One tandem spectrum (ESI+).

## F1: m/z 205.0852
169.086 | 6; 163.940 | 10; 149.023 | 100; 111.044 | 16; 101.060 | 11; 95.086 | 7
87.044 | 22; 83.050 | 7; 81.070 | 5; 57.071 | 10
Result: Composition C12H13O3+; not identified further. Confidence 1.00. Observed at 7.6 min.
Peak formulas, by exact mass: 149.023 = C8H5O3+ loss of C4H8; 111.044 = C6H7O2+ loss of C6H6O; 101.060 = C5H9O2+; 87.044 = C4H7O2+; 83.050 = C5H7O+; 81.070 = C6H9+; 57.071 = C4H9+

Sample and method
Organisms in the study include: Bacteria, Fungi
Acquired on: Q Exactive Plus
Preparation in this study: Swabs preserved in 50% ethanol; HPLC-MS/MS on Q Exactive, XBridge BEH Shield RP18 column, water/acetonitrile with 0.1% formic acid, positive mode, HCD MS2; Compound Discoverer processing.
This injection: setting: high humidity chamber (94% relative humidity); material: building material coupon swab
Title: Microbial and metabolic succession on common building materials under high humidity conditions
